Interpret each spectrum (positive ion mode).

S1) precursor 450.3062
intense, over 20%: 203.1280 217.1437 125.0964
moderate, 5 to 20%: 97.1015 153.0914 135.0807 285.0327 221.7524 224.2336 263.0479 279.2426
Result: Ion C22H44NO8+, likely [2M+NH4]+ of C11H20O4; structure open. Class: Fatty Acyls. This ion alone may not settle the call. Estimated probability 0.91. Retention 18.3 min.
Assigned peaks: 97.1015: C7H13+; 125.0964: C8H13O+; 135.0807: C9H11O+; 153.0914: C9H13O2+; 203.1280: C10H19O4+; 217.1437: C11H21O4+

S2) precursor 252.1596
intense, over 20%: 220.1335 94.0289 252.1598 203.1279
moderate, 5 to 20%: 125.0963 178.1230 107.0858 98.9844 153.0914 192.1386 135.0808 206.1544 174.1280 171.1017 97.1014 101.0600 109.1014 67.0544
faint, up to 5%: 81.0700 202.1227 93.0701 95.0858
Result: Ion C14H22NO3+, likely [M+H]+ of C14H21NO3; structure open. Estimated probability 0.99. Retention 18.4 min.
Assigned peaks: 67.0544: C5H7+ loss of C9H15NO3; 81.0700: C6H9+ loss of C8H13NO3; 93.0701: C7H9+ loss of C7H13NO3; 94.0289: C5H4NO+ loss of C9H18O2; 95.0858: C7H11+ loss of C7H11NO3; 97.1014: C7H13+ loss of C7H9NO3; 101.0600: C5H9O2+ loss of C9H13NO; 107.0858: C8H11+ loss of C6H11NO3; 109.1014: C8H13+ loss of C6H9NO3; 125.0963: C8H13O+ loss of C6H9NO2; 135.0808: C9H11O+ loss of C5H11NO2; 153.0914: C9H13O2+ loss of C5H9NO; 171.1017: C9H15O3+ loss of C5H7N; 174.1280: C12H16N+ loss of C2H6O3; 178.1230: C11H16NO+ loss of C3H6O2; 192.1386: C12H18NO+ loss of C2H4O2; 202.1227: C13H16NO+ loss of CH6O2; 206.1544: C13H20NO+ loss of CH2O2; 220.1335: C13H18NO2+ loss of CH4O; 252.1598: precursor

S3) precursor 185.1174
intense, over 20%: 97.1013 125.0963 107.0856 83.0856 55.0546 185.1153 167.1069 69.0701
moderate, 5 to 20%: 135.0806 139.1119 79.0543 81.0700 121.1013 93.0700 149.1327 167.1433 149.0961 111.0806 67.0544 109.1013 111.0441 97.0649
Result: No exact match. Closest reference: FA 13:1;O2 ([M+H-H2O]+ 227.1642), shifted by -42.0470 (-C3H6). That gives C10H17O3+. The formula is firmer than the structure. Retention 18.4 min.
Assigned peaks: 55.0546: C4H7+ loss of C6H10O3; 67.0544: C5H7+ loss of C5H10O3; 69.0701: C5H9+ loss of C5H8O3; 79.0543: C6H7+ loss of C4H10O3; 81.0700: C6H9+ loss of C4H8O3; 83.0856: C6H11+ loss of C4H6O3; 93.0700: C7H9+ loss of C3H8O3; 97.0649: C6H9O+ loss of C4H8O2; 97.1013: C7H13+ loss of C3H4O3; 107.0856: C8H11+ loss of C2H6O3; 109.1013: C8H13+ loss of C2H4O3; 111.0806: C7H11O+ loss of C3H6O2; 125.0963: C8H13O+ loss of C2H4O2; 139.1119: C9H15O+ loss of CH2O2; 185.1153: precursor

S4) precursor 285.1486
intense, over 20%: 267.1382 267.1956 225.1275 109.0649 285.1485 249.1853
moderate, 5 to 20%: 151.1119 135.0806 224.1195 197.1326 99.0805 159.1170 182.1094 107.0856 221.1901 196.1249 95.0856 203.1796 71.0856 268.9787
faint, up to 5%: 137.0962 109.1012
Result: The ion is C18H21O3+. Estimated probability 0.98. Retention 18.5 min.
Assigned peaks: 71.0856: C5H11+; 95.0856: C7H11+ loss of C11H10O3; 99.0805: C6H11O+ loss of C12H10O2; 107.0856: C8H11+ loss of C10H10O3; 109.0649: C7H9O+ loss of C11H12O2; 109.1012: C8H13+ loss of C10H8O3; 135.0806: C9H11O+ loss of C9H10O2; 137.0962: C9H13O+ loss of C9H8O2; 151.1119: C10H15O+ loss of C8H6O2; 159.1170: C12H15+ loss of C6H6O3; 197.1326: C15H17+ loss of C3H4O3; 224.1195: C16H16O+•; 225.1275: C16H17O+ loss of C2H4O2; 267.1382: C18H19O2+ loss of H2O; 285.1485: precursor

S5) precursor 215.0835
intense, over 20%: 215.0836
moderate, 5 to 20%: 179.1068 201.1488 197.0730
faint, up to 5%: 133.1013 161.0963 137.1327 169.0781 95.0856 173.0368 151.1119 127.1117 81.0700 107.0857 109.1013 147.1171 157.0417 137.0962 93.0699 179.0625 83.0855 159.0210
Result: Ion C11H16ClO2+, likely [M+H]+ of C11H15ClO2; structure open. Estimated probability 0.93. Retention 18.6 min.
Assigned peaks: 81.0700: C6H9+ loss of C5H7ClO2; 83.0855: C6H11+ loss of C5H5ClO2; 93.0699: C7H9+ loss of C4H7ClO2; 95.0856: C7H11+ loss of C4H5ClO2; 107.0857: C8H11+ loss of C3H5ClO2; 109.1013: C8H13+ loss of C3H3ClO2; 127.1117: C8H15O+ loss of C3HClO; 133.1013: C10H13+ loss of CH3ClO2; 137.0962: C9H13O+ loss of C2H3ClO; 147.1171: C11H15+ loss of HClO2; 151.1119: C10H15O+ loss of CHClO; 157.0417: C8H10ClO+ loss of C3H6O; 159.0210: C7H8ClO2+ loss of C4H8; 161.0963: C11H13O+ loss of H3ClO; 169.0781: C10H14Cl+ loss of CH2O2; 173.0368: C8H10ClO2+ loss of C3H6; 179.0625: C11H12Cl+ loss of 2 H2O; 179.1068: C11H15O2+ loss of HCl; 197.0730: C11H14ClO+ loss of H2O; 215.0836: precursor

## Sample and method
Source given for the study: environmental samples
Method: laboratory 24
Extract: PPL solid-phase extraction
Material: algae extract
Study: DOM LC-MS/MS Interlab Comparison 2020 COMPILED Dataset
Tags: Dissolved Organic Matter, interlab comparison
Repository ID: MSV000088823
